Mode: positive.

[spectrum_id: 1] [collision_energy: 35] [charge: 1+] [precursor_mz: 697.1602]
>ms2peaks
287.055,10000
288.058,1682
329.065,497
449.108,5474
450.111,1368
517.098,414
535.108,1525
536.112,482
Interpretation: Likely formula C30H32O19 ([M+H]+, ion C30H33O19+). Class: Flavonoids. Elutes at 37.7 min.
Fragment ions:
- m/z 287.055 C15H11O6+
- m/z 329.065 C17H13O7+
- m/z 449.108 C21H21O11+
- m/z 517.098 C24H21O13+
- m/z 535.108 C24H23O14+

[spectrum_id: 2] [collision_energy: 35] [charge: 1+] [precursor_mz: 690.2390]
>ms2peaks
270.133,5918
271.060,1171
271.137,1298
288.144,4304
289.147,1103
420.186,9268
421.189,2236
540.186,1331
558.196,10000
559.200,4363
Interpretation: Likely formula C33H39NO15 ([M+H]+, ion C33H40NO15+). Elutes at 43.3 min.
Fragment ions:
- m/z 270.133 C13H20NO5+
- m/z 271.060 C15H11O5+
- m/z 288.144 C13H22NO6+
- m/z 420.186 C18H30NO10+
- m/z 540.186 C28H30NO10+
- m/z 558.196 C28H32NO11+

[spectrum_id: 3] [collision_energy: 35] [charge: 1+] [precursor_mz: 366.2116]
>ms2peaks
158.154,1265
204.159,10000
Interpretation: Ion formula C16H32NO8+; adduct and structure open. Elutes at 30.5 min.
Fragment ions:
- m/z 158.154 C9H20NO+
- m/z 204.159 C10H22NO3+

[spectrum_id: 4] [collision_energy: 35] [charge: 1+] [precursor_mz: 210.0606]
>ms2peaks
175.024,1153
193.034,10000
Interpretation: Ion formula C6H12NO7+; adduct and structure open. Elutes at 15.3 min.
Fragment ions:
- m/z 175.024 C6H7O6+ (loss of H2O + NH3)
- m/z 193.034 C6H9O7+ (loss of NH3)

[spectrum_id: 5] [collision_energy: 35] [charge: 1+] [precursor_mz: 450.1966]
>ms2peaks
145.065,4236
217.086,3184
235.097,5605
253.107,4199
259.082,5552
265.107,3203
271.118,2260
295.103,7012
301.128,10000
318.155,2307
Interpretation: Ion formula C19H32NO11+; adduct and structure open. Elutes at 33.1 min.
Fragment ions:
- m/z 145.065 C10H9O+
- m/z 217.086 C13H13O3+
- m/z 235.097 C13H15O4+
- m/z 253.107 C13H17O5+
- m/z 259.082 C11H15O7+
- m/z 271.118 C13H19O6+
- m/z 295.103 C11H19O9+
- m/z 301.128 C14H21O7+
- m/z 318.155 C14H24NO7+

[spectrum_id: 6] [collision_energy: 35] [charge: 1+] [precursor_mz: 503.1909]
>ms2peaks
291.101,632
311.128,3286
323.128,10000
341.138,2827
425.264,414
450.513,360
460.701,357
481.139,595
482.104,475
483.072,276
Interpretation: Ion formula C26H31O10+; adduct and structure open. Elutes at 42.8 min.
Fragment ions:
- m/z 291.101 C19H15O3+
- m/z 311.128 C19H19O4+
- m/z 323.128 C20H19O4+
- m/z 341.138 C20H21O5+

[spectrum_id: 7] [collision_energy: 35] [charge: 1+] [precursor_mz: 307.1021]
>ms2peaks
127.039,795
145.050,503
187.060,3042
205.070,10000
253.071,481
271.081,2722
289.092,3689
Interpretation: Ion formula C12H19O9+; adduct and structure open. Elutes at 45.1 min.
Fragment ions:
- m/z 127.039 C6H7O3+
- m/z 145.050 C6H9O4+
- m/z 187.060 C8H11O5+
- m/z 205.070 C8H13O6+
- m/z 253.071 C12H13O6+ (loss of 3 H2O)
- m/z 271.081 C12H15O7+ (loss of 2 H2O)
- m/z 289.092 C12H17O8+ (loss of H2O)

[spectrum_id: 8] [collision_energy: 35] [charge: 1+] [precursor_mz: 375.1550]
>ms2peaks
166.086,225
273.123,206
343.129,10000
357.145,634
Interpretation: Ion C19H23N2O6+; neutral C19H22N2O6, RDBE 10; structure open. Elutes at 47.2 min.
Fragment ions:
- m/z 343.129 C18H19N2O5+ (loss of CH4O)
- m/z 357.145 C19H21N2O5+ (loss of H2O)

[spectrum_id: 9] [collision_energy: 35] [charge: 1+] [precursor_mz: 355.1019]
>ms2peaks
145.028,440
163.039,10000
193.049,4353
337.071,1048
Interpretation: Ion formula C16H19O9+; adduct and structure open. Elutes at 36.9 min.
Fragment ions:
- m/z 145.028 C9H5O2+
- m/z 163.039 C9H7O3+
- m/z 193.049 C10H9O4+

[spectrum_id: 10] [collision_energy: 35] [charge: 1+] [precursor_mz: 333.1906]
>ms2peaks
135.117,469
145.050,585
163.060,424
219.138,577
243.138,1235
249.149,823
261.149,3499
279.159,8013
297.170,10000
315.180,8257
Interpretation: Likely formula C16H28O7 ([M+H]+, ion C16H29O7+). Elutes at 38.7 min.
Fragment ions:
- m/z 135.117 C10H15+
- m/z 145.050 C6H9O4+
- m/z 163.060 C6H11O5+
- m/z 219.138 C14H19O2+
- m/z 243.138 C16H19O2+ (loss of H10O5)
- m/z 249.149 C15H21O3+ (loss of CH8O4)
- m/z 261.149 C16H21O3+ (loss of H8O4)
- m/z 279.159 C16H23O4+ (loss of 3 H2O)
- m/z 297.170 C16H25O5+ (loss of 2 H2O)
- m/z 315.180 C16H27O6+ (loss of H2O)

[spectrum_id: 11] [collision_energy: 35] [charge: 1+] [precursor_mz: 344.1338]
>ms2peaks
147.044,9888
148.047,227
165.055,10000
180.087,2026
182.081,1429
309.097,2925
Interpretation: Ion formula C15H22NO8+; adduct and structure open. Elutes at 36.1 min.
Fragment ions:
- m/z 147.044 C9H7O2+
- m/z 165.055 C9H9O3+
- m/z 180.087 C6H14NO5+
- m/z 182.081 C9H12NO3+
- m/z 309.097 C15H17O7+ (loss of H2O + NH3)

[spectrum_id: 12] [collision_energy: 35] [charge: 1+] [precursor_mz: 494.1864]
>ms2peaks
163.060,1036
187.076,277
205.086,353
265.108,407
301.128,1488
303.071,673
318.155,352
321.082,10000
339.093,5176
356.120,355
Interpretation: Likely formula C20H28O13 ([M+NH4]+, ion C20H32NO13+). Class: Organooxygen compounds. Elutes at 30.3 min.
Fragment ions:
- m/z 163.060 C6H11O5+
- m/z 265.108 C14H17O5+
- m/z 301.128 C14H21O7+
- m/z 303.071 C12H15O9+
- m/z 321.082 C12H17O10+
- m/z 339.093 C12H19O11+

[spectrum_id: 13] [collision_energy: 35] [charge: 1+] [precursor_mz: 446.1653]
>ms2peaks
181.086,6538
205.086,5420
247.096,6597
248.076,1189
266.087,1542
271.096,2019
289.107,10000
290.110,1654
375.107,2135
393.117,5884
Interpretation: Likely formula C19H24O11 ([M+NH4]+, ion C19H28NO11+). Elutes at 49.0 min.
Fragment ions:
- m/z 181.086 C10H13O3+
- m/z 205.086 C12H13O3+
- m/z 247.096 C14H15O4+
- m/z 248.076 C9H14NO7+
- m/z 266.087 C9H16NO8+
- m/z 271.096 C16H15O4+
- m/z 289.107 C16H17O5+
- m/z 375.107 C19H19O8+ (loss of H9NO3)
- m/z 393.117 C19H21O9+ (loss of 2 H2O + NH3)

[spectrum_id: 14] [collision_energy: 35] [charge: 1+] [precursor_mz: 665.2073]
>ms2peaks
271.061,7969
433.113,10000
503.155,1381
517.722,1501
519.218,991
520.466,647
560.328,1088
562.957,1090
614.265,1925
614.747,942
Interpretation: Ion formula C31H37O16+; adduct and structure open. Elutes at 49.6 min.
Fragment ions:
- m/z 271.061 C15H11O5+
- m/z 433.113 C21H21O10+
- m/z 503.155 C25H27O11+

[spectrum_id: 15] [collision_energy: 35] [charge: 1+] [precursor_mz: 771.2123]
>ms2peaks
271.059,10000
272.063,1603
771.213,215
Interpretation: Ion formula C37H39O18+; adduct and structure open. Class: Flavonoids. Elutes at 38.2 min.
Fragment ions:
- m/z 271.059 C15H11O5+
- m/z 771.213 C37H39O18+ precursor

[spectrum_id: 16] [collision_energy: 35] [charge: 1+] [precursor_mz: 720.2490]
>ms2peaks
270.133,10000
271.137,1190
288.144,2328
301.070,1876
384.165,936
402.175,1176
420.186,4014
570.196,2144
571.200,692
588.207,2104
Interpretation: Likely formula C34H41NO16 ([M+H]+, ion C34H42NO16+). Elutes at 43.4 min.
Fragment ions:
- m/z 270.133 C13H20NO5+
- m/z 288.144 C13H22NO6+
- m/z 301.070 C16H13O6+
- m/z 384.165 C18H26NO8+
- m/z 402.175 C18H28NO9+
- m/z 420.186 C18H30NO10+
- m/z 570.196 C29H32NO11+
- m/z 588.207 C29H34NO12+

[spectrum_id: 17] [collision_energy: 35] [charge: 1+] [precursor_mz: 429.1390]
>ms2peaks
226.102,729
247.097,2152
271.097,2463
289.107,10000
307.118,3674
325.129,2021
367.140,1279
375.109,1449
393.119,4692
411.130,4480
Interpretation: Tentative composition C19H25O11+. Elutes at 48.7 min.
Fragment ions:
- m/z 247.097 C14H15O4+
- m/z 271.097 C16H15O4+
- m/z 289.107 C16H17O5+
- m/z 307.118 C16H19O6+
- m/z 325.129 C16H21O7+
- m/z 367.140 C18H23O8+ (loss of CH2O3)
- m/z 375.109 C19H19O8+ (loss of 3 H2O)
- m/z 393.119 C19H21O9+ (loss of 2 H2O)
- m/z 411.130 C19H23O10+ (loss of H2O)

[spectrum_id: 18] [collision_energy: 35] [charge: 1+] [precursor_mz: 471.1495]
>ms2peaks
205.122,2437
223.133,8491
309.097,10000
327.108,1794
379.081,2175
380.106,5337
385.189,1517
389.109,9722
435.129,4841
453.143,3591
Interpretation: Ion formula C21H27O12+; adduct and structure open. Elutes at 45.0 min.
Fragment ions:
- m/z 205.122 C13H17O2+
- m/z 223.133 C13H19O3+
- m/z 309.097 C15H17O7+
- m/z 327.108 C15H19O8+
- m/z 389.109 C16H21O11+ (loss of C5H6O)
- m/z 435.129 C21H23O10+ (loss of 2 H2O)

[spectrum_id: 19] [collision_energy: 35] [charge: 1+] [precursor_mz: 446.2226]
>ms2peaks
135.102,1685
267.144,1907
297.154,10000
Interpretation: Formula only (level 4): C17H32O12, [M+NH4]+. Elutes at 31.2 min.
Fragment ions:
- m/z 135.102 C6H15O3+
- m/z 267.144 C11H23O7+
- m/z 297.154 C12H25O8+

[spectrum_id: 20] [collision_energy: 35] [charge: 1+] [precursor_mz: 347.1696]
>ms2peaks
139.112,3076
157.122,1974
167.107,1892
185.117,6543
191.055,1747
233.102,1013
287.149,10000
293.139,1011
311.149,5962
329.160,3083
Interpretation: Tentative composition C16H27O8+. Another ion of the same compound would help confirm this. Elutes at 32.2 min.
Fragment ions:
- m/z 139.112 C9H15O+
- m/z 157.122 C9H17O2+
- m/z 167.107 C10H15O2+
- m/z 185.117 C10H17O3+
- m/z 191.055 C7H11O6+
- m/z 233.102 C10H17O6+
- m/z 287.149 C14H23O6+ (loss of C2H4O2)
- m/z 293.139 C16H21O5+ (loss of 3 H2O)
- m/z 311.149 C16H23O6+ (loss of 2 H2O)
- m/z 329.160 C16H25O7+ (loss of H2O)

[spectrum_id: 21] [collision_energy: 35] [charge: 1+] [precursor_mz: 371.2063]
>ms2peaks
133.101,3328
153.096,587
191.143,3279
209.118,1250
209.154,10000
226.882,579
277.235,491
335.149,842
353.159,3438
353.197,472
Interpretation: Ion formula C19H31O7+; adduct and structure open. Elutes at 45.7 min.
Fragment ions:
- m/z 133.101 C10H13+
- m/z 191.143 C13H19O+
- m/z 209.118 C12H17O3+
- m/z 209.154 C13H21O2+
- m/z 353.197 C19H29O6+ (loss of H2O)

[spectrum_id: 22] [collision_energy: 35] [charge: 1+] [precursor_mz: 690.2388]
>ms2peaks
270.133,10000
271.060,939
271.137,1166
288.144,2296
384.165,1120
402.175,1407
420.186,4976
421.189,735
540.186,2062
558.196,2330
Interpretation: Likely formula C33H39NO15 ([M+H]+, ion C33H40NO15+). Elutes at 42.7 min.
Fragment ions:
- m/z 270.133 C13H20NO5+
- m/z 271.060 C15H11O5+
- m/z 288.144 C13H22NO6+
- m/z 384.165 C18H26NO8+
- m/z 402.175 C18H28NO9+
- m/z 420.186 C18H30NO10+
- m/z 540.186 C28H30NO10+
- m/z 558.196 C28H32NO11+

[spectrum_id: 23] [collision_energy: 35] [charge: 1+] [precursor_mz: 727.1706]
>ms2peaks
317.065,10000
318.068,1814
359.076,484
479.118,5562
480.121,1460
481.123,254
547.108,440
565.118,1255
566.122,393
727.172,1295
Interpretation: Likely formula C31H34O20 ([M+H]+, ion C31H35O20+). Class: Flavonoids. Elutes at 37.9 min.
Fragment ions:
- m/z 317.065 C16H13O7+
- m/z 359.076 C18H15O8+
- m/z 479.118 C22H23O12+
- m/z 547.108 C25H23O14+
- m/z 565.118 C25H25O15+
- m/z 727.172 C31H35O20+ precursor
Candidates, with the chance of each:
- 0.09 COc1cc(-c2oc3cc(OC4OC(CO)C(O)C(O)C4O)cc(O)c3c(=O)c2OC2OC(COC(=O)CC(=O)O)C(O)C(O)C2O)ccc1O as [M+H]+ (in silico)
- 0.04 COc1cc(-c2[o+]c3cc(O)cc(OC4OC(COC(=O)CC(=O)O)C(O)C(O)C4O)c3cc2OC2OC(CO)C(O)C(O)C2O)cc(O)c1O as [M]+
- 0.87 something else

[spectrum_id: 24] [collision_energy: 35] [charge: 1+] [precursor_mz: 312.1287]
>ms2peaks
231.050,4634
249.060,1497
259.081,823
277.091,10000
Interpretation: Likely formula C11H18O9 ([M+NH4]+, ion C11H22NO9+). Elutes at 28.9 min.
Fragment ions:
- m/z 231.050 C9H11O7+ (loss of C2H11NO2)
- m/z 249.060 C9H13O8+ (loss of C2H9NO)
- m/z 259.081 C11H15O7+ (loss of 2 H2O + NH3)
- m/z 277.091 C11H17O8+ (loss of H2O + NH3)

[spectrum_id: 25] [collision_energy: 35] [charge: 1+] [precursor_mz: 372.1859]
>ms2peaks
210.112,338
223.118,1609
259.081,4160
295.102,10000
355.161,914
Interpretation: Likely formula C14H26O10 ([M+NH4]+, ion C14H30NO10+). Elutes at 27.6 min.
Fragment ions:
- m/z 223.118 C9H19O6+
- m/z 259.081 C11H15O7+
- m/z 295.102 C11H19O9+ (loss of C3H11NO)
- m/z 355.161 C14H27O10+ (loss of NH3)
Candidates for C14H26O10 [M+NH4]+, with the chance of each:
- 0.16 CC(C)OC1OC(COC2OCC(O)C(O)C2O)C(O)C(O)C1O
- 0.15 CC(C)OC1OC(COC2OCC(O)(CO)C2O)C(O)C(O)C1O
- 0.10 CCCOC1OC(CO)C(O)C(O)C1OC1OCC(O)C(O)C1O
- 0.05 CC(C)OC1OC(COC2OC(CO)C(O)C2O)C(O)C(O)C1O
- 0.54 something else

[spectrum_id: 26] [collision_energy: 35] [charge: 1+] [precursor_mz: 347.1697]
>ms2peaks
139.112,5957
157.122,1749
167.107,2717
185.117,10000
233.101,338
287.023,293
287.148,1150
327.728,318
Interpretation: Ion formula C16H27O8+; adduct and structure open. Elutes at 30.0 min.
Fragment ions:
- m/z 139.112 C9H15O+
- m/z 157.122 C9H17O2+
- m/z 167.107 C10H15O2+
- m/z 185.117 C10H17O3+
- m/z 287.148 C14H23O6+ (loss of C2H4O2)

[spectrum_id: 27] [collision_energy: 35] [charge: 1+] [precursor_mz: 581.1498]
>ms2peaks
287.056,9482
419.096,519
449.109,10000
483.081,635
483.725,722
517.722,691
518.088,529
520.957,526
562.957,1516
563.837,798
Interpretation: Ion formula C26H29O15+; adduct and structure open. Elutes at 42.9 min.
Fragment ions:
- m/z 287.056 C15H11O6+
- m/z 419.096 C20H19O10+
- m/z 449.109 C21H21O11+

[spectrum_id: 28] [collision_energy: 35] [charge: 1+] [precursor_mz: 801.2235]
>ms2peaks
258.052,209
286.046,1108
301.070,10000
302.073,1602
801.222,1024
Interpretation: Likely formula C38H41O19 ([M]+, ion C38H41O19+). Elutes at 38.5 min.
Fragment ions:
- m/z 286.046 C15H10O6+•
- m/z 301.070 C16H13O6+
- m/z 801.222 C38H41O19+ precursor
Candidates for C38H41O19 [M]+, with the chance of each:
- 0.08 COc1cc(C=CC(=O)OCC2OC(Oc3cc4c(OC5OC(CO)C(O)C(O)C5O)cc(O)cc4[o+]c3-c3ccc(O)c(OC)c3)C(O)C(O)C2O)ccc1O (in silico)
- 0.03 COc1cc(C=CC(=O)OCC2OC(OCC3OC(Oc4cc5c(O)cc(O)cc5[o+]c4-c4ccc(O)c(OC)c4)C(O)C(O)C3O)C(O)C(O)C2O)ccc1O (in silico)
- 0.89 something else

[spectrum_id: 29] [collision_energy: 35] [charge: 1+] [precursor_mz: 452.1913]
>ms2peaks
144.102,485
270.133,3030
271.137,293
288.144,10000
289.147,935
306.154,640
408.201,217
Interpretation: Precursor ion composition C22H30NO9+; no structure assigned. Elutes at 39.9 min.
Fragment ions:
- m/z 270.133 C13H20NO5+
- m/z 288.144 C13H22NO6+
- m/z 306.154 C13H24NO7+

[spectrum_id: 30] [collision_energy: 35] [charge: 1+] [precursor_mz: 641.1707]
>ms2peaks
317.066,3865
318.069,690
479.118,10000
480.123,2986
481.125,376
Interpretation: Neutral formula C28H32O17 ([M+H]+); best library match Isorhamnetin-3,7-di-O-glucoside, SMILES COc1cc(-c2oc3cc(OC4OC(CO)C(O)C(O)C4O)cc(O)c3c(=O)c2OC2OC(CO)C(O)C(O)C2O)ccc1O. Regioisomers cannot be ruled out by MS2. Elutes at 36.6 min.
Fragment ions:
- m/z 317.066 C16H13O7+
- m/z 479.118 C22H23O12+

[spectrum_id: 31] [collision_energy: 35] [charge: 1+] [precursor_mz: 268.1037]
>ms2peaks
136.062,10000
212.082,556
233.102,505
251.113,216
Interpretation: Ion formula C10H14N5O4+; adduct and structure open. Elutes at 24.5 min.
Fragment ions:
- m/z 136.062 C5H6N5+
Candidates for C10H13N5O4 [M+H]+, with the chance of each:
- 0.34 Adenosine, Nc1ncnc2c1ncn2C1OC(CO)C(O)C1O
- 0.06 2-(hydroxymethyl)-5-(2-imino-1H-purin-9-yl)oxolane-3,4-diol, N=c1nc2c(c[nH]1)ncn2C1OC(CO)C(O)C1O
- 0.60 something else

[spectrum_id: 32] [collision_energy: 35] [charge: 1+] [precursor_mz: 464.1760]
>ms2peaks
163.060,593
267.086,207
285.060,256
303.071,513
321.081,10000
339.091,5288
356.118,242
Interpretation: Likely formula C19H26O12 ([M+NH4]+, ion C19H30NO12+). Class: Organooxygen compounds. Elutes at 33.9 min.
Fragment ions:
- m/z 163.060 C6H11O5+
- m/z 303.071 C12H15O9+
- m/z 321.081 C12H17O10+
- m/z 339.091 C12H19O11+

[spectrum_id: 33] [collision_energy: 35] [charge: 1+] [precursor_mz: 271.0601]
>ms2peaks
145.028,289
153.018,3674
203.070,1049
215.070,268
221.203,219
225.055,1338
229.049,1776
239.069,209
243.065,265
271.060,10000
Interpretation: Ion formula C15H11O5+; adduct and structure open. Elutes at 45.6 min.
Fragment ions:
- m/z 145.028 C9H5O2+
- m/z 153.018 C7H5O4+
- m/z 215.070 C13H11O3+ (loss of C2O2)
- m/z 225.055 C14H9O3+ (loss of CH2O2)
- m/z 229.049 C13H9O4+ (loss of C2H2O)
- m/z 243.065 C14H11O4+ (loss of CO)
- m/z 271.060 C15H11O5+ precursor

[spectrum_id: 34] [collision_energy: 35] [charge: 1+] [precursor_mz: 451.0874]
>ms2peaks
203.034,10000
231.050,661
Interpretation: Ion formula C20H19O12+; adduct and structure open. Elutes at 47.1 min.
Fragment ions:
- m/z 203.034 C11H7O4+
- m/z 231.050 C9H11O7+

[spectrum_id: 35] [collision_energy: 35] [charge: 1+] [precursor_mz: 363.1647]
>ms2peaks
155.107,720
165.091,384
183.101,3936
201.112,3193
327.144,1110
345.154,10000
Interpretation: Tentative composition C16H27O9+. Elutes at 40.2 min.
Fragment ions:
- m/z 155.107 C9H15O2+
- m/z 183.101 C10H15O3+
- m/z 201.112 C10H17O4+
- m/z 327.144 C16H23O7+ (loss of 2 H2O)
- m/z 345.154 C16H25O8+ (loss of H2O)

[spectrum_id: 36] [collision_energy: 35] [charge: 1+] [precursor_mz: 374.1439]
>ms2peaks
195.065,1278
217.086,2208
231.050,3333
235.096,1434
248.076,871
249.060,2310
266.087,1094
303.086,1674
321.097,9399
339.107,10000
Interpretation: Likely formula C16H20O9 ([M+NH4]+, ion C16H24NO9+). Elutes at 43.6 min.
Fragment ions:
- m/z 195.065 C10H11O4+
- m/z 217.086 C13H13O3+
- m/z 231.050 C9H11O7+
- m/z 235.096 C13H15O4+
- m/z 248.076 C9H14NO7+
- m/z 249.060 C9H13O8+
- m/z 266.087 C9H16NO8+
- m/z 303.086 C16H15O6+ (loss of H9NO3)
- m/z 321.097 C16H17O7+ (loss of 2 H2O + NH3)
- m/z 339.107 C16H19O8+ (loss of H2O + NH3)

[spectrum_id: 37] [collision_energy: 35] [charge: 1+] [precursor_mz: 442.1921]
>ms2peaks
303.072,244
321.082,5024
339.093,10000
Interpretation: Likely formula C17H28O12 ([M+NH4]+, ion C17H32NO12+). Elutes at 32.5 min.
Fragment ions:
- m/z 339.093 C12H19O11+

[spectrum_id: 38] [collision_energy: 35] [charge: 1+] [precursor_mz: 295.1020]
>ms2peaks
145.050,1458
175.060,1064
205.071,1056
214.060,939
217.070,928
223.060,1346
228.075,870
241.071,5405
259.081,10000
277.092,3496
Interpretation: Ion formula C11H19O9+; adduct and structure open. Elutes at 21.4 min.
Fragment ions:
- m/z 145.050 C6H9O4+
- m/z 175.060 C7H11O5+
- m/z 205.071 C8H13O6+ (loss of C3H6O3)
- m/z 217.070 C9H13O6+ (loss of C2H6O3)
- m/z 223.060 C11H11O5+ (loss of H8O4)
- m/z 241.071 C11H13O6+ (loss of 3 H2O)
- m/z 259.081 C11H15O7+ (loss of 2 H2O)
- m/z 277.092 C11H17O8+ (loss of H2O)

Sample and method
Listed for the study as a whole: Petroselinum crispum, blank sample
MS platform: LTQ-FT (Thermo Fisher Scientific)
Sample: cultivar: Paramount; organism: Petroselinum crispum; treatment: cultivation shelf grown; tissue: shoot
Dataset: LC-MS analysis of parsley
Accession: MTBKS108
